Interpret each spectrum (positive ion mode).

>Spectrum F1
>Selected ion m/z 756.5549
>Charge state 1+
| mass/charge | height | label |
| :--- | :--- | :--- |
| 86.0965 | 0.042 | C5H12N+ |
| 118.0860 | 0.147 | C5H12NO2+ |
| 184.0730 | 1.000 |  |
| 756.5521 | 0.220 | C42H79NO8P+ (precursor) |
//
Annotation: C42H79NO8P+; most likely C42H78NO8P as [M+H]+. No structure assigned. Likely class: Glycerophospholipids. RT 992 s.

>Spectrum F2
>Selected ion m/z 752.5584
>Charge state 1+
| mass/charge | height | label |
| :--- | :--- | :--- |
| 79.0542 | 0.197 | C6H7+ |
| 95.0858 | 0.276 | C7H11+ |
| 107.0858 | 0.172 | C8H11+ |
| 119.0853 | 0.227 | C9H11+ |
| 129.0548 | 0.160 | C6H9O3+ |
| 133.1010 | 0.158 | C10H13+ |
| 168.0785 | 0.166 | C5H15NO3P+ |
| 184.0733 | 0.547 |  |
| 203.1797 | 0.174 | C15H23+ |
| 294.3158 | 0.230 | C20H40N+ |
| 361.2731 | 1.000 | C23H37O3+ |
| 392.2922 | 0.605 |  |
| 611.5379 | 0.260 | C41H71O3+ |
| 752.5574 | 0.976 | C43H79NO7P+ (precursor) |
//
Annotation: The ion is C43H79NO7P+. RT 1148 s.

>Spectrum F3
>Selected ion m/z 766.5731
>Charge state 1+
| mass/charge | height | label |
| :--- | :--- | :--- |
| 86.0962 | 0.062 | C5H12N+ |
| 124.9993 | 0.049 | C2H6O4P+ |
| 184.0729 | 1.000 |  |
| 185.0760 | 0.067 |  |
| 766.5729 | 0.162 | C44H81NO7P+ (precursor) |
//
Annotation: ether phosphatidylcholine; PC O-36:5; C44H80NO7P; [M+H]+. Only the total of carbons and double bonds is known. RT 1082 s.

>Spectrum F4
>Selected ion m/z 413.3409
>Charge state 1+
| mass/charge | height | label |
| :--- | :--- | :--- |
| 95.0853 | 0.049 | C7H11+ |
| 145.1009 | 0.056 | C11H13+ |
| 147.0800 | 0.045 | C10H11O+ |
| 173.0955 | 1.000 | C12H13O+ |
| 175.1112 | 0.216 | C12H15O+ |
| 187.1113 | 0.050 | C13H15O+ |
| 191.1062 | 0.781 | C12H15O2+ |
| 201.1270 | 0.039 | C14H17O+ |
| 213.1269 | 0.052 | C15H17O+ |
| 215.1424 | 0.038 | C15H19O+ |
| 227.1432 | 0.043 | C16H19O+ |
| 241.1582 | 0.046 | C17H21O+ |
| 395.3301 | 0.170 | C28H43O+ |
| 413.3405 | 0.576 | C28H45O2+ (precursor) |
//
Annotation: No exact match. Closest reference: Ergosterol peroxide, CC(C)C(C)C=CC(C)C1CCC2C1(C)CCC1C23C=CC2(CC(O)CCC12C)OO3 ([M+H-H2O]+ 411.3258), shifted by +2.0157 (+H2). Ion formula C28H45O2+. Likely change: two more hydrogens (a reduced form). Treat the relationship as a lead only. RT 1041 s.

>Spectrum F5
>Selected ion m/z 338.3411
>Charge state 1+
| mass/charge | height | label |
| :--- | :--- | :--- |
| 69.0702 | 0.064 |  |
| 81.0700 | 0.075 | C6H9+ |
| 83.0856 | 0.157 | C6H11+ |
| 95.0856 | 0.095 | C7H11+ |
| 97.1012 | 0.117 | C7H13+ |
| 100.0757 | 0.079 | C5H10NO+ |
| 107.0857 | 0.051 | C8H11+ |
| 109.1015 | 0.065 | C8H13+ |
| 114.0915 | 0.058 | C6H12NO+ |
| 121.1013 | 0.048 | C9H13+ |
| 135.1169 | 0.050 | C10H15+ |
| 303.3041 | 0.080 | C22H39+ |
| 321.3149 | 0.185 | C22H41O+ |
| 338.3412 | 1.000 | C22H44NO+ (precursor) |
//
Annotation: C22H43NO, [M+H]+: FA 22:1 amide or an isomer (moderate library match). The chain is known only by its carbons and double bonds. Belongs to fatty acid amide. RT 1124 s.

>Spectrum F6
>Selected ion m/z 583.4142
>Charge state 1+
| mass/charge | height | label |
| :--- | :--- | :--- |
| 105.0695 | 0.484 | C8H9+ |
| 107.0852 | 0.583 | C8H11+ |
| 119.0852 | 1.000 | C9H11+ |
| 121.1006 | 0.550 | C9H13+ |
| 133.1010 | 0.517 | C10H13+ |
| 143.0854 | 0.484 | C11H11+ |
| 145.1006 | 0.704 | C11H13+ |
| 157.1006 | 0.812 | C12H13+ |
| 171.1160 | 0.571 | C13H15+ |
| 173.1321 | 0.548 | C13H17+ |
| 183.1167 | 0.573 | C14H15+ |
| 209.1318 | 0.569 | C16H17+ |
| 283.2049 | 0.757 | C20H27O+ |
| 583.4128 | 0.968 | C40H55O3+ (precursor) |
//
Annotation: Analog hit: Alloxanthin | CC(C#CC1=C(C)CC(O)CC1(C)C)=CC=CC(C)=CC=CC=C(C)C=CC=C(C)C#CC1=C(C)CC(O)CC1(C)C | [M+H]+ | delta +18.0106 | +H2O. That gives C40H55O3+. Suggests water added: a hydrated form, or a less dehydrated ion of the same compound. The formula is firmer than the structure. RT 1077 s.

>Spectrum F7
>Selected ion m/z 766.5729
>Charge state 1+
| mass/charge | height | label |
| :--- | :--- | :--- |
| 86.0962 | 0.063 | C5H12N+ |
| 124.9995 | 0.052 | C2H6O4P+ |
| 184.0730 | 1.000 |  |
| 185.0759 | 0.065 |  |
| 766.5722 | 0.151 | C44H81NO7P+ (precursor) |
//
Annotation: Level 3: PC O-36:5 | C44H80NO7P | [M+H]+. RT 1081 s.

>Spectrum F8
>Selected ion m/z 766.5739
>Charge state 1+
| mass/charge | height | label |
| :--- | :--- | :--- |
| 86.0962 | 0.066 | C5H12N+ |
| 124.9993 | 0.055 | C2H6O4P+ |
| 184.0730 | 1.000 |  |
| 185.0757 | 0.087 |  |
| 766.5724 | 0.281 | C44H81NO7P+ (precursor) |
//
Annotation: Level 3: PC O-36:5 | C44H80NO7P | [M+H]+. RT 1112 s.

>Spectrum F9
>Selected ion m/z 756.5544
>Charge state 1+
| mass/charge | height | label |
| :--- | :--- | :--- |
| 86.0963 | 0.044 | C5H12N+ |
| 118.0861 | 0.112 | C5H12NO2+ |
| 125.0000 | 0.027 |  |
| 184.0729 | 1.000 |  |
| 756.5527 | 0.195 | C42H79NO8P+ (precursor) |
//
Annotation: C42H79NO8P+; most likely C42H78NO8P as [M+H]+. No structure assigned. Likely class: Glycerophospholipids. RT 989 s.

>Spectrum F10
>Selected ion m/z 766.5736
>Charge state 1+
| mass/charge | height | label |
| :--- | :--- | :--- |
| 86.0962 | 0.081 | C5H12N+ |
| 104.1068 | 0.021 |  |
| 124.9994 | 0.068 | C2H6O4P+ |
| 184.0728 | 1.000 |  |
| 185.0758 | 0.098 |  |
| 766.5721 | 0.286 | C44H81NO7P+ (precursor) |
//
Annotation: ether phosphatidylcholine; PC O-36:5; C44H80NO7P; [M+H]+. Only the total of carbons and double bonds is known. RT 1111 s.

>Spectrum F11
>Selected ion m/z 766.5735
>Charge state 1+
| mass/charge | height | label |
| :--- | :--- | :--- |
| 86.0964 | 0.071 | C5H12N+ |
| 124.9995 | 0.052 | C2H6O4P+ |
| 184.0731 | 1.000 |  |
| 185.0760 | 0.081 |  |
| 766.5729 | 0.229 | C44H81NO7P+ (precursor) |
//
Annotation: [M+H]+ of PC O-36:5, C44H80NO7P (rule-based lipid annotation). RT 1127 s.

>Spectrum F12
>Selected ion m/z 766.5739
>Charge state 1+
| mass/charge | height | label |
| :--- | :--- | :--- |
| 86.0963 | 0.049 | C5H12N+ |
| 124.9995 | 0.044 | C2H6O4P+ |
| 184.0732 | 1.000 |  |
| 185.0761 | 0.073 |  |
| 766.5735 | 0.241 | C44H81NO7P+ (precursor) |
//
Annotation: ether phosphatidylcholine; PC O-36:5; C44H80NO7P; [M+H]+. Sum composition; the individual chains are not resolved. RT 1125 s.

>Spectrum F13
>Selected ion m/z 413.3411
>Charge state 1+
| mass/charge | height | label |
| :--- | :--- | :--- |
| 95.0854 | 0.054 | C7H11+ |
| 145.1009 | 0.069 | C11H13+ |
| 147.0800 | 0.034 | C10H11O+ |
| 173.0954 | 1.000 | C12H13O+ |
| 175.1109 | 0.234 | C12H15O+ |
| 187.1113 | 0.042 | C13H15O+ |
| 191.1061 | 0.802 | C12H15O2+ |
| 201.1273 | 0.037 | C14H17O+ |
| 213.1267 | 0.060 | C15H17O+ |
| 215.1425 | 0.047 | C15H19O+ |
| 227.1433 | 0.034 | C16H19O+ |
| 241.1579 | 0.041 | C17H21O+ |
| 395.3300 | 0.193 | C28H43O+ |
| 413.3399 | 0.632 | C28H45O2+ (precursor) |
//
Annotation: Level 3: related to the [M+H-H2O]+ ion of Ergosterol peroxide, CC(C)C(C)C=CC(C)C1CCC2C1(C)CCC1C23C=CC2(CC(O)CCC12C)OO3, with +H2 (+2.0157 Da). That gives C28H45O2+. Probably two more hydrogens (a reduced form); the site is not known. The scaffold is a hypothesis. RT 1046 s.

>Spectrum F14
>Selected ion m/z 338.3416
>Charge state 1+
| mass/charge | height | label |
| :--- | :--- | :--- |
| 69.0701 | 0.062 | C5H9+ |
| 83.0856 | 0.145 | C6H11+ |
| 95.0852 | 0.078 | C7H11+ |
| 97.1009 | 0.127 | C7H13+ |
| 109.1005 | 0.051 | C8H13+ |
| 114.0913 | 0.056 | C6H12NO+ |
| 135.1162 | 0.053 | C10H15+ |
| 149.1324 | 0.028 | C11H17+ |
| 184.1698 | 0.032 |  |
| 321.3151 | 0.194 | C22H41O+ |
| 338.3405 | 1.000 | C22H44NO+ (precursor) |
//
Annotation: Tentative: FA 22:1 amide (C22H43NO, [M+H]+). The chain is known only by its carbons and double bonds. Class: fatty acid amide. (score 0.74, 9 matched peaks). RT 1149 s.

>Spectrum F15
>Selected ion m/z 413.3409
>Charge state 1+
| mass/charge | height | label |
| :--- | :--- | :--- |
| 95.0853 | 0.046 | C7H11+ |
| 145.1007 | 0.060 | C11H13+ |
| 147.0802 | 0.043 | C10H11O+ |
| 173.0956 | 1.000 | C12H13O+ |
| 175.1113 | 0.242 | C12H15O+ |
| 187.1112 | 0.049 | C13H15O+ |
| 191.1062 | 0.830 | C12H15O2+ |
| 201.1273 | 0.038 | C14H17O+ |
| 213.1265 | 0.055 | C15H17O+ |
| 215.1426 | 0.038 | C15H19O+ |
| 227.1426 | 0.036 | C16H19O+ |
| 241.1577 | 0.040 | C17H21O+ |
| 395.3308 | 0.187 | C28H43O+ |
| 413.3409 | 0.601 | C28H45O2+ (precursor) |
//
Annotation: Level 3: related to the [M+H-H2O]+ ion of Ergosterol peroxide, CC(C)C(C)C=CC(C)C1CCC2C1(C)CCC1C23C=CC2(CC(O)CCC12C)OO3, with +H2 (+2.0157 Da). That gives C28H45O2+. Suggests two more hydrogens (a reduced form). Treat the relationship as a lead only. RT 1044 s.

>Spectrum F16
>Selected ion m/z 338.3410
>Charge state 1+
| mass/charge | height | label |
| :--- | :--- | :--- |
| 69.0697 | 0.058 | C5H9+ |
| 81.0697 | 0.060 | C6H9+ |
| 83.0853 | 0.126 | C6H11+ |
| 93.0696 | 0.046 | C7H9+ |
| 95.0853 | 0.072 | C7H11+ |
| 97.1009 | 0.111 | C7H13+ |
| 100.0754 | 0.058 | C5H10NO+ |
| 107.0851 | 0.046 | C8H11+ |
| 109.1008 | 0.045 | C8H13+ |
| 114.0911 | 0.051 | C6H12NO+ |
| 121.1007 | 0.046 | C9H13+ |
| 303.3036 | 0.079 | C22H39+ |
| 321.3141 | 0.183 | C22H41O+ |
| 338.3405 | 1.000 | C22H44NO+ (precursor) |
//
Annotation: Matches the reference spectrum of FA 22:1 amide: C22H43NO, ion [M+H]+. RT 1131 s.

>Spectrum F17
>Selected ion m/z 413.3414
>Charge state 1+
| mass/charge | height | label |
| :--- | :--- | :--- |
| 95.0852 | 0.061 | C7H11+ |
| 145.1016 | 0.064 | C11H13+ |
| 173.0953 | 1.000 | C12H13O+ |
| 175.1115 | 0.213 | C12H15O+ |
| 191.1061 | 0.789 | C12H15O2+ |
| 213.1258 | 0.053 |  |
| 395.3297 | 0.167 | C28H43O+ |
| 413.3404 | 0.524 | C28H45O2+ (precursor) |
//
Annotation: C28H45O2+; most likely C28H44O2 as [M+H]+. No structure assigned. Likely class: Steroids and steroid derivatives. RT 1035 s.
Structure candidates for C28H44O2 [M+H]+, most likely first: 20% CC(C)C(C)CCC(C)C1CCC2C3=C(CCC21C)C1(C)CCC(O)CC1=CC3=O (in silico) | 80% not listed

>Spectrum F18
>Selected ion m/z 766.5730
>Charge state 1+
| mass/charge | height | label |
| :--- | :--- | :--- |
| 86.0962 | 0.078 | C5H12N+ |
| 124.9993 | 0.058 | C2H6O4P+ |
| 184.0730 | 1.000 |  |
| 185.0758 | 0.094 |  |
| 766.5729 | 0.280 | C44H81NO7P+ (precursor) |
//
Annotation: Lipid: PC O-36:5 (C44H80NO7P, [M+H]+). RT 1097 s.

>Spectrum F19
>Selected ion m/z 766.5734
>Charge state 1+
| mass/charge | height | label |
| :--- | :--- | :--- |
| 86.0963 | 0.056 | C5H12N+ |
| 124.9994 | 0.048 | C2H6O4P+ |
| 184.0732 | 1.000 |  |
| 185.0760 | 0.075 |  |
| 766.5735 | 0.259 | C44H81NO7P+ (precursor) |
//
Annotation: [M+H]+ of PC O-36:5, C44H80NO7P (rule-based lipid annotation). RT 1094 s.

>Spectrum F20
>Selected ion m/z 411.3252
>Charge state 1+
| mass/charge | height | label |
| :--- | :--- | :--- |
| 69.0700 | 0.043 | C5H9+ |
| 145.1005 | 0.062 | C11H13+ |
| 173.0957 | 1.000 | C12H13O+ |
| 175.1113 | 0.198 | C12H15O+ |
| 191.1064 | 0.743 | C12H15O2+ |
| 393.3148 | 0.236 | C28H41O+ |
| 411.3252 | 0.695 | C28H43O2+ (precursor) |
//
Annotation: The ion is C28H43O2+. Likely class: Steroids and steroid derivatives. RT 1019 s.

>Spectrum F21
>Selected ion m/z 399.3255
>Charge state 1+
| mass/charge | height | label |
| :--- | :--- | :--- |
| 95.0852 | 0.055 | C7H11+ |
| 109.1004 | 0.045 | C8H13+ |
| 145.1013 | 0.076 | C11H13+ |
| 173.0955 | 1.000 | C12H13O+ |
| 175.1115 | 0.203 | C12H15O+ |
| 191.1060 | 0.738 | C12H15O2+ |
| 213.1267 | 0.048 | C15H17O+ |
| 227.1436 | 0.041 | C16H19O+ |
| 381.3145 | 0.250 | C27H41O+ |
| 399.3249 | 0.624 | C27H43O2+ (precursor) |
//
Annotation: C27H43O2+; most likely C27H42O2 as [M+H]+. No structure assigned. Likely class: Steroids and steroid derivatives. RT 1012 s.
Structure candidates for C27H42O2 [M+H]+, most likely first: 44% CC(C)CCCC(C)C1CCC2C3=C(CCC21C)C1(C)CCC(O)CC1=CC3=O | 6% CC1=C(C=CC2=CCCC3(C)C2CCC3C(C)CCCC(C)C)CC(O)CC1=O | 50% not listed

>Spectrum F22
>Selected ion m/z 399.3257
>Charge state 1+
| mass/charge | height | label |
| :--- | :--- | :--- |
| 81.0703 | 0.021 |  |
| 95.0854 | 0.063 | C7H11+ |
| 109.1011 | 0.027 |  |
| 145.1006 | 0.079 | C11H13+ |
| 158.0710 | 0.028 |  |
| 173.0954 | 1.000 | C12H13O+ |
| 175.1110 | 0.222 | C12H15O+ |
| 191.1062 | 0.709 | C12H15O2+ |
| 213.1264 | 0.044 | C15H17O+ |
| 381.3140 | 0.176 | C27H41O+ |
| 399.3241 | 0.430 | C27H43O2+ (precursor) |
//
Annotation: C27H43O2+; most likely C27H42O2 as [M+H]+. No structure assigned. RT 1011 s.
Structure candidates for C27H42O2 [M+H]+, most likely first: 44% CC(C)CCCC(C)C1CCC2C3=C(CCC21C)C1(C)CCC(O)CC1=CC3=O | 6% CC1=C(C=CC2=CCCC3(C)C2CCC3C(C)CCCC(C)C)CC(O)CC1=O | 50% not listed

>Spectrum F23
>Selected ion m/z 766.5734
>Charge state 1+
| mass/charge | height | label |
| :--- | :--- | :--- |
| 86.0962 | 0.042 | C5H12N+ |
| 124.9992 | 0.035 |  |
| 184.0727 | 1.000 |  |
| 185.0757 | 0.052 |  |
| 766.5724 | 0.143 | C44H81NO7P+ (precursor) |
//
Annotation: The ion is C44H81NO7P+. Likely class: Glycerophospholipids. RT 1079 s.

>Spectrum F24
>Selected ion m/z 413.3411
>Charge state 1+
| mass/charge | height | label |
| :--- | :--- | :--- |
| 95.0853 | 0.060 | C7H11+ |
| 109.1007 | 0.027 |  |
| 145.1008 | 0.064 | C11H13+ |
| 147.0804 | 0.033 |  |
| 149.0966 | 0.024 |  |
| 158.0728 | 0.030 |  |
| 173.0955 | 1.000 | C12H13O+ |
| 175.1111 | 0.224 | C12H15O+ |
| 187.1119 | 0.044 | C13H15O+ |
| 191.1061 | 0.752 | C12H15O2+ |
| 213.1268 | 0.049 | C15H17O+ |
| 215.1431 | 0.039 |  |
| 395.3307 | 0.169 | C28H43O+ |
| 413.3409 | 0.499 | C28H45O2+ (precursor) |
//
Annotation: C28H45O2+; most likely C28H44O2 as [M+H]+. No structure assigned. Likely class: Steroids and steroid derivatives. RT 1037 s.
Structure candidates for C28H44O2 [M+H]+, most likely first: 20% CC(C)C(C)CCC(C)C1CCC2C3=C(CCC21C)C1(C)CCC(O)CC1=CC3=O (in silico) | 80% not listed

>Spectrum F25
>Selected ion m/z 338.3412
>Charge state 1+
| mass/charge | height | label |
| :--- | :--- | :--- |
| 69.0698 | 0.062 | C5H9+ |
| 81.0697 | 0.055 | C6H9+ |
| 83.0854 | 0.128 | C6H11+ |
| 93.0696 | 0.049 | C7H9+ |
| 95.0853 | 0.074 | C7H11+ |
| 97.1009 | 0.106 | C7H13+ |
| 100.0755 | 0.057 | C5H10NO+ |
| 109.1008 | 0.045 | C8H13+ |
| 114.0910 | 0.048 | C6H12NO+ |
| 121.1007 | 0.046 | C9H13+ |
| 135.1165 | 0.045 | C10H15+ |
| 303.3037 | 0.075 | C22H39+ |
| 321.3144 | 0.186 | C22H41O+ |
| 338.3408 | 1.000 | C22H44NO+ (precursor) |
//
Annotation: FA 22:1 amide, C22H43NO, [M+H]+ (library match). Compound class: fatty acid amide. RT 1134 s.

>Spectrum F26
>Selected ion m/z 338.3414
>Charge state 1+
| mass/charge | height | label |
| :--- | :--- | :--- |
| 69.0697 | 0.061 | C5H9+ |
| 83.0856 | 0.115 | C6H11+ |
| 86.0598 | 0.027 | C4H8NO+ |
| 95.0854 | 0.074 | C7H11+ |
| 97.1012 | 0.127 | C7H13+ |
| 114.0914 | 0.054 | C6H12NO+ |
| 125.0958 | 0.030 | C8H13O+ |
| 135.1167 | 0.051 | C10H15+ |
| 142.1219 | 0.031 | C8H16NO+ |
| 156.1382 | 0.024 | C9H18NO+ |
| 198.1850 | 0.023 | C12H24NO+ |
| 303.3042 | 0.076 | C22H39+ |
| 321.3143 | 0.195 | C22H41O+ |
| 338.3411 | 1.000 | C22H44NO+ (precursor) |
//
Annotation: Lipid FA 22:1 amide (C22H43NO, [M+H]+); chains and positions are not fixed. RT 1123 s.

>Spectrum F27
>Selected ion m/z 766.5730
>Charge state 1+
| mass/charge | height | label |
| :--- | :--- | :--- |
| 86.0965 | 0.073 | C5H12N+ |
| 124.9998 | 0.057 | C2H6O4P+ |
| 184.0734 | 1.000 |  |
| 185.0764 | 0.085 |  |
| 766.5743 | 0.234 | C44H81NO7P+ (precursor) |
//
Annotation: Lipid: PC O-36:5 (C44H80NO7P, [M+H]+). Only the total of carbons and double bonds is known. RT 1126 s.

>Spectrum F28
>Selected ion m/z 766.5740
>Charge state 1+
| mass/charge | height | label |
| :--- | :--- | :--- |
| 86.0964 | 0.059 | C5H12N+ |
| 124.9995 | 0.051 | C2H6O4P+ |
| 184.0732 | 1.000 |  |
| 185.0761 | 0.084 |  |
| 766.5730 | 0.295 | C44H81NO7P+ (precursor) |
//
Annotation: [M+H]+ of PC O-36:5, C44H80NO7P (rule-based lipid annotation). RT 1109 s.

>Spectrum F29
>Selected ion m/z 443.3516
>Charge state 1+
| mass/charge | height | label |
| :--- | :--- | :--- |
| 81.0698 | 0.282 | C6H9+ |
| 95.0853 | 0.317 | C7H11+ |
| 107.0851 | 0.225 | C8H11+ |
| 109.1008 | 0.209 | C8H13+ |
| 121.1011 | 0.180 | C9H13+ |
| 123.1169 | 0.144 | C9H15+ |
| 145.1004 | 0.141 | C11H13+ |
| 161.0958 | 0.156 | C11H13O+ |
| 173.0954 | 0.213 | C12H13O+ |
| 175.1113 | 0.157 | C12H15O+ |
| 191.1063 | 0.184 | C12H15O2+ |
| 407.3311 | 0.159 | C29H43O+ |
| 425.3412 | 0.224 | C29H45O2+ |
| 443.3515 | 1.000 | C29H47O3+ (precursor) |
//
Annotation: C29H47O3+; most likely C29H46O3 as [M+H]+. No structure assigned. RT 1075 s.
Structure candidates for C29H46O3 [M+H]+, most likely first: 7% CC(CCC(C)C1CCC2C3=CC(=O)C4(O)CC(O)CCC4(C)C3CCC21C)C1CC1C | 5% CC(CCC(C)C1CCC2C1(C)CCC1C23C=CC2(CC(O)CCC12C)OO3)C1CC1C | 88% not listed

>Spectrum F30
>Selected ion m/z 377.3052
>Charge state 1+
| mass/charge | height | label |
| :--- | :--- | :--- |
| 81.0691 | 0.030 |  |
| 95.0853 | 0.072 | C7H11+ |
| 109.0642 | 0.092 | C7H9O+ |
| 123.0802 | 0.456 | C8H11O+ |
| 135.0805 | 0.045 | C9H11O+ |
| 179.1427 | 1.000 | C12H19O+ |
| 321.2430 | 0.058 | C20H33O3+ |
| 377.3041 | 0.893 | C24H41O3+ (precursor) |
//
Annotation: Ion formula probably C24H41O3+. RT 926 s.

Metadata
Organism or sample type: Orbicella faveolata
Mass spectrometer: impact II
Preparation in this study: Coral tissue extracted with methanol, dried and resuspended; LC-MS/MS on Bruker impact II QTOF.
Sample metadata: material: coral tissue extract; health: healthy (SCTLD absent); setting: Sand; time: Summer
Study: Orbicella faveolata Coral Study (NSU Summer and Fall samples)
